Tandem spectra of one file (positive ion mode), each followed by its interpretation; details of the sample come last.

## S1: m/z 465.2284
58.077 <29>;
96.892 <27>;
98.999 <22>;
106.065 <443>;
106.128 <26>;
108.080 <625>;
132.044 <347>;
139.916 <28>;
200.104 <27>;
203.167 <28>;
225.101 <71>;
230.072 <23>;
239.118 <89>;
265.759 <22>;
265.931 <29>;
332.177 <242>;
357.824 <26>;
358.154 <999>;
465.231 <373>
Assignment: C29H29N4O2+; most likely C29H28N4O2 as [M+H]+. No structure assigned. Confidence 0.97. RT 555 s.
Annotated peaks: 106.065: C7H8N+; 108.080: C7H10N+; 132.044: C8H6NO+; 225.101: C14H13N2O+; 239.118: C15H15N2O+; 332.177: C23H24O2+•; 358.154: C22H20N3O2+; 465.231: precursor
Possible structures for C29H28N4O2 [M+H]+ (probability): Cc1ccc(NC(=O)Nc2ccc(Cc3ccc(NC(=O)Nc4ccc(C)cc4)cc3)cc2)cc1: 30%; Cc1cccc(NC(=O)Nc2ccc(Cc3ccc(NC(=O)Nc4cccc(C)c4)cc3)cc2)c1: 22%; Cc1ccccc1NC(=O)Nc1ccc(Cc2ccc(NC(=O)Nc3ccccc3C)cc2)cc1: 7%; something else: 41%

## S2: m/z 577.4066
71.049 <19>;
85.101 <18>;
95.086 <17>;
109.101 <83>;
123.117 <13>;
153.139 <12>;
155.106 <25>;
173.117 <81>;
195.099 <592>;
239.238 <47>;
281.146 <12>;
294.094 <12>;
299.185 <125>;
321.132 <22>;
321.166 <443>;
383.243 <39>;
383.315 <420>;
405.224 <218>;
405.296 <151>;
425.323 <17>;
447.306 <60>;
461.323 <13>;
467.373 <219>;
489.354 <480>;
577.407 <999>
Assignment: C32H58NaO7+; most likely C32H58O7 as [M+Na]+. No structure assigned. Confidence 0.98. RT 710 s.
Annotated peaks: 109.101: C8H13+; 155.106: C9H15O2+; 173.117: C9H17O3+; 195.099: C9H16NaO3+; 299.185: C16H27O5+; 321.166: C16H26NaO5+; 383.243: C21H35O6+; 383.315: C23H43O4+; 405.224: C21H34NaO6+; 405.296: C23H42NaO4+; 447.306: C25H44NaO5+; 467.373: C28H51O5+; 489.354: C28H50NaO5+; 577.407: precursor

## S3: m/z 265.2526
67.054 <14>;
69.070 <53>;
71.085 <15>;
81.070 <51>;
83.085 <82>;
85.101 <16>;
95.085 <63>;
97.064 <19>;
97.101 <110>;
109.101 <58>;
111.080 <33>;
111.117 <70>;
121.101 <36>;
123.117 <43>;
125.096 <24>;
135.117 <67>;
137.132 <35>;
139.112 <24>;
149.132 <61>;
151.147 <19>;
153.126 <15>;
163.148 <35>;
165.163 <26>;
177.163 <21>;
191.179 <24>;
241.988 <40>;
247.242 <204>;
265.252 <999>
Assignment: Ion formula C18H33O+; adduct and structure open. Confidence 1.00. RT 635 s.
Annotated peaks: 67.054: C5H7+; 69.070: C5H9+; 71.085: C5H11+; 81.070: C6H9+; 83.085: C6H11+; 85.101: C6H13+; 95.085: C7H11+; 97.064: C6H9O+; 97.101: C7H13+; 109.101: C8H13+; 111.080: C7H11O+; 111.117: C8H15+; 121.101: C9H13+; 123.117: C9H15+; 125.096: C8H13O+; 135.117: C10H15+; 137.132: C10H17+; 139.112: C9H15O+; 149.132: C11H17+; 151.147: C11H19+; 153.126: C10H17O+; 163.148: C12H19+; 165.163: C12H21+; 177.163: C13H21+; 191.179: C14H23+; 247.242: C18H31+; 265.252: precursor

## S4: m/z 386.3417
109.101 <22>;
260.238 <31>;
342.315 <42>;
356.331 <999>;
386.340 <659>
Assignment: Ion formula C26H44NO+; adduct and structure open. Confidence 0.94. RT 761 s.
Annotated peaks: 342.315: C24H40N+; 356.331: C25H42N+; 386.340: precursor

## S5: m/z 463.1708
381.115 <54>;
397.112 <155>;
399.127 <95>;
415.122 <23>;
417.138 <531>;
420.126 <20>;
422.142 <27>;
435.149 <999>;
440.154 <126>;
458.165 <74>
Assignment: Not annotated. RT 604 s.

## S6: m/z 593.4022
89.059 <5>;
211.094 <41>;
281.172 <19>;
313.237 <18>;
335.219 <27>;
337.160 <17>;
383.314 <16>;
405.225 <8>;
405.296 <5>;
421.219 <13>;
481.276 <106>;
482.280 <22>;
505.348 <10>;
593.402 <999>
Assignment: C32H58NaO8+; most likely C32H58O8 as [M+Na]+. No structure assigned. Confidence 0.95. RT 681 s.
Annotated peaks: 211.094: C9H16NaO4+; 281.172: C14H26NaO4+; 313.237: C18H33O4+; 335.219: C18H32NaO4+; 337.160: C16H26NaO6+; 383.314: C23H43O4+; 405.225: C21H34NaO6+; 405.296: C23H42NaO4+; 421.219: C21H34NaO7+; 481.276: C24H42NaO8+; 505.348: C28H50NaO6+; 593.402: precursor

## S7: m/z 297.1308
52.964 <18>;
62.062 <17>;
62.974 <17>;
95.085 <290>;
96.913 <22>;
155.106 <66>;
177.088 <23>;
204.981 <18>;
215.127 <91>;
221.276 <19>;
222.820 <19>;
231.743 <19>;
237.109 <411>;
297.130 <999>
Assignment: C13H22NaO6+; most likely C13H22O6 as [M+Na]+. No structure assigned. Likely class: Carboxylic acids and derivatives. Confidence 0.99. RT 420 s.
Annotated peaks: 95.085: C7H11+; 155.106: C9H15O2+; 177.088: C9H14NaO2+; 215.127: C11H19O4+; 237.109: C11H18NaO4+; 297.130: precursor
Possible structures for C13H22O6 [M+Na]+ (probability): 4,7-diacetyloxyheptyl acetate, CC(=O)OCCCC(CCCOC(C)=O)OC(C)=O: 4%; 2,2-bis(acetyloxymethyl)pentyl acetate, CCCC(COC(C)=O)(COC(C)=O)COC(C)=O: 4%; (3,5-diacetyloxy-2,4-dimethylpentyl) acetate, CC(=O)OCC(C)C(OC(C)=O)C(C)COC(C)=O: 4%; CCCCC(OC(C)=O)C(COC(C)=O)OC(C)=O (in silico): 3%; something else: 85%

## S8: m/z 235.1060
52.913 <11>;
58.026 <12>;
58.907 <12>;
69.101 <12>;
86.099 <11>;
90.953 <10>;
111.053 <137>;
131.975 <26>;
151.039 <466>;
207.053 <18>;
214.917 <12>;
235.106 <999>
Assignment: Not annotated. RT 382 s.

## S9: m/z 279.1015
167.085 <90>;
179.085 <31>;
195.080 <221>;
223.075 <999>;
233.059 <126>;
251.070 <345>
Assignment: Ion formula C18H15O3+; adduct and structure open. Confidence 1.00. RT 558 s.
Annotated peaks: 167.085: C13H11+; 195.080: C14H11O+; 223.075: C15H11O2+; 233.059: C16H9O2+; 251.070: C16H11O3+

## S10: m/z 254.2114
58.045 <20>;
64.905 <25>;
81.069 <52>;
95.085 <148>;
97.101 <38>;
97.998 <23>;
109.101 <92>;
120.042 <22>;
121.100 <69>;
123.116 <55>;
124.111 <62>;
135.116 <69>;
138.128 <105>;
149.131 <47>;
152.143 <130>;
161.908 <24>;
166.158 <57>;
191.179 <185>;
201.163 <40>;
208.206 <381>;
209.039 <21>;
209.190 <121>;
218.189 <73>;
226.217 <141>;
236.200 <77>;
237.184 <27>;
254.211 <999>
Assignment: Ion formula C15H28NO2+; adduct and structure open. Confidence 0.99. RT 461 s.
Annotated peaks: 81.069: C6H9+; 95.085: C7H11+; 97.101: C7H13+; 109.101: C8H13+; 121.100: C9H13+; 123.116: C9H15+; 124.111: C8H14N+; 135.116: C10H15+; 138.128: C9H16N+; 149.131: C11H17+; 152.143: C10H18N+; 166.158: C11H20N+; 191.179: C14H23+; 201.163: C15H21+; 208.206: C14H26N+; 209.190: C14H25O+; 236.200: C15H26NO+; 237.184: C15H25O2+; 254.211: precursor

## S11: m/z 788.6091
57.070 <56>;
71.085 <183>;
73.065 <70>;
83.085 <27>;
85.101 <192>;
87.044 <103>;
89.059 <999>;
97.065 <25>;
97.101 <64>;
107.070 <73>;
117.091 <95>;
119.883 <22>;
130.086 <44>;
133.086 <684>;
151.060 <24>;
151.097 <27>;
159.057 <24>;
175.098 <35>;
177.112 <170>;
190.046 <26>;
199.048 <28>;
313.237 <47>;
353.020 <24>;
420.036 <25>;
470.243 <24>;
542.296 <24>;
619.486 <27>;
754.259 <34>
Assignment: C40H86NO13+; most likely C40H82O13 as [M+NH4]+. No structure assigned. Confidence 0.95. RT 665 s.
Annotated peaks: 57.070: C4H9+; 71.085: C5H11+; 73.065: C4H9O+; 85.101: C6H13+; 87.044: C4H7O2+; 89.059: C4H9O2+; 97.101: C7H13+; 107.070: C4H11O3+; 117.091: C6H13O2+; 133.086: C6H13O3+; 177.112: C8H17O4+; 313.237: C18H33O4+
Possible structures for C40H82O13 [M+NH4]+ (probability): CCCCCCCCCCCCCCCCOCCOCCOCCOCCOCCOCCOCCOCCOCCOCCOCCOCCO: 30%; something else: 70%

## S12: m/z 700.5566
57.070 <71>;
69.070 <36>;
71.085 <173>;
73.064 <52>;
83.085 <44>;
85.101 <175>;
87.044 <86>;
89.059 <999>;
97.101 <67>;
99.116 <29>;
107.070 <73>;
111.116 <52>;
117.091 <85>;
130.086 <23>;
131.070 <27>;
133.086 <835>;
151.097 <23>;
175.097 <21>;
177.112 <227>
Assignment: C36H78NO11+; most likely C36H74O11 as [M+NH4]+. No structure assigned. Confidence 0.95. RT 666 s.
Annotated peaks: 57.070: C4H9+; 71.085: C5H11+; 73.064: C4H9O+; 83.085: C6H11+; 85.101: C6H13+; 87.044: C4H7O2+; 89.059: C4H9O2+; 97.101: C7H13+; 107.070: C4H11O3+; 111.116: C8H15+; 117.091: C6H13O2+; 133.086: C6H13O3+; 177.112: C8H17O4+
Possible structures for C36H74O11 [M+NH4]+ (probability): CCCCCCCCCCCCCCCCOCCOCCOCCOCCOCCOCCOCCOCCOCCOCCO: 50%; something else: 50%

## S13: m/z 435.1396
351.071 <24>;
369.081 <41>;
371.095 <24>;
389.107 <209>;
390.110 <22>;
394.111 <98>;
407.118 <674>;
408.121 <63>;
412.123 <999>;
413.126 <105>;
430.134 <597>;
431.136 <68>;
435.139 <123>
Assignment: Unassigned. RT 536 s.

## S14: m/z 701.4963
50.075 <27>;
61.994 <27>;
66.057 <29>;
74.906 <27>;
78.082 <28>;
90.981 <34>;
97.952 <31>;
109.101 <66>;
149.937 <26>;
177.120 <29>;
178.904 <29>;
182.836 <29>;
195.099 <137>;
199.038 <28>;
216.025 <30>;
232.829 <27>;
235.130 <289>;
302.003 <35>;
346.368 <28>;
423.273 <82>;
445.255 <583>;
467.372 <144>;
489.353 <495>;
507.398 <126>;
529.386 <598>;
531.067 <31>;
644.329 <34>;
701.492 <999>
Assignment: C40H70NaO8+; most likely C40H70O8 as [M+Na]+. No structure assigned. Likely class: Glycerolipids. Confidence 0.96. RT 725 s.
Annotated peaks: 109.101: C8H13+; 195.099: C9H16NaO3+; 199.038: C12H7O3+; 235.130: C12H20NaO3+; 423.273: C24H39O6+; 445.255: C24H38NaO6+; 467.372: C28H51O5+; 489.353: C28H50NaO5+; 701.492: precursor

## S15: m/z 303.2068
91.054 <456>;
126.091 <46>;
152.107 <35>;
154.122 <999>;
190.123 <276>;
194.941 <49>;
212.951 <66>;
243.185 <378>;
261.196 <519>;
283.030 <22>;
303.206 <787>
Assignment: C18H27N2O2+; most likely C18H26N2O2 as [M+H]+. No structure assigned. Confidence 0.98. RT 369 s.
Annotated peaks: 91.054: C7H7+; 126.091: C7H12NO+; 154.122: C9H16NO+; 190.123: C12H16NO+; 243.185: C16H23N2+; 261.196: C16H25N2O+; 303.206: precursor
Possible structures for C18H26N2O2 [M+H]+ (probability): CC(=O)N(CCCN1CCCCCC1=O)Cc1ccccc1 (in silico): 15%; something else: 85%

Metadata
Mass spectrometer: LTQ Orbitrap Elite
Run type: blank
Project: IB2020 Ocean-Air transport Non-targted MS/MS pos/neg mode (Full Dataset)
